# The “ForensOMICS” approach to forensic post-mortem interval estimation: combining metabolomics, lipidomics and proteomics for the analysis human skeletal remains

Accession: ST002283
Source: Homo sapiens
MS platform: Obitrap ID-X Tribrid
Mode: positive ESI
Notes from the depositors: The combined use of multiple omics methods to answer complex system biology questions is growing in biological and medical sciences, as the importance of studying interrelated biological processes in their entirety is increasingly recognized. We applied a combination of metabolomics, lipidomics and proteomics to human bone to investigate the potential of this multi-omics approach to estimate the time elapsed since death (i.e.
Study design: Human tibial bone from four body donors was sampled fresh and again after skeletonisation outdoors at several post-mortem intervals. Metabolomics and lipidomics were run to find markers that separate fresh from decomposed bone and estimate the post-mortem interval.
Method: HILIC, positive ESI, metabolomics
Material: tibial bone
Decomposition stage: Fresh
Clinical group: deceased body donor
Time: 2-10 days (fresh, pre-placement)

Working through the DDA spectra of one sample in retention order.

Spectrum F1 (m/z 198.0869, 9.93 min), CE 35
58.065:17
83.060:8 = C4H7N2+
91.054:18
92.886:7
95.060:10 = C5H7N2+
110.071:100 = C5H8N3+ histidine immonium
152.081:17 = C7H10N3O+
156.076:18 = C6H10N3O2+
198.087:11 = precursor
-> Level 2: N-Acetylhistidine | C8H11N3O3 | [M+H]+ | CC(=O)NC(Cc1c[nH]cn1)C(=O)O. Compound class: Organic acids and derivatives > Carboxylic acids and derivatives.

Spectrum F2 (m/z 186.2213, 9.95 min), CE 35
57.070:100 = C4H9+
92.859:44
145.986:45
186.221:89 = precursor
-> The ion is C12H28N+. Likely class: Organonitrogen compounds. (p = 0.98)

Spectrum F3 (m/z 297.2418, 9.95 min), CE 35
95.085:100 = C7H11+
136.910:63
183.137:82 = C11H19O2+
196.840:82
-> The ion is C18H33O3+. (p = 0.92)

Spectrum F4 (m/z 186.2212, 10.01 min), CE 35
57.070:100 = C4H9+
88.047:50
109.050:49
186.221:83 = precursor
-> The ion is C12H28N+. Likely class: Organonitrogen compounds. (p = 0.99)

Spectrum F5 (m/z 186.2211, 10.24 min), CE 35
57.070:51 = C4H9+
58.065:34 = C3H8N+
85.101:37 = C6H13+
186.221:100 = precursor
-> The ion is C12H28N+. Likely class: Organonitrogen compounds. (p = 1.00)

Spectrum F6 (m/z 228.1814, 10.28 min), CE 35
57.070:17 = C4H9+
59.908:11
70.065:100 = C4H8N+
83.019:14
90.976:11
114.102:17 = C5H12N3+
140.081:13 = C6H10N3O+
211.155:23 = C10H19N4O+
228.181:61 = precursor
-> C10H22N5O+; most likely C10H21N5O as [M+H]+. No structure assigned. Likely class: Carboxylic acids and derivatives. (p = 0.94).
Chance of each structure for C10H21N5O [M+H]+: 0.16 N=C(N)NCCCCNC(=O)C1CCCN1 (in silico) | 0.84 something else

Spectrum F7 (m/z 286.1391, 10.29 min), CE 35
57.033:15 = C3H5O+
86.060:100 = C4H8NO+
113.995:14
116.070:46 = C5H10NO2+
143.081:22 = C6H11N2O2+
171.076:18 = C7H11N2O3+
173.091:51 = C7H13N2O3+
286.138:22 = precursor
-> C12H20N3O5+; most likely C12H19N3O5 as [M+H]+. No structure assigned. Likely class: Carboxylic acids and derivatives. (p = 0.97).
Chance of each structure for C12H19N3O5 [M+H]+: 0.22 O=C(NCC(=O)N1CCCC1C(=O)O)C1CC(O)CN1 (in silico) | 0.78 something else

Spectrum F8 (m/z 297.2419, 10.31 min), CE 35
57.070:91 = C4H9+
57.983:75
81.069:84 = C6H9+
95.085:100 = C7H11+
226.051:69
-> The ion is C18H33O3+. (p = 1.00)
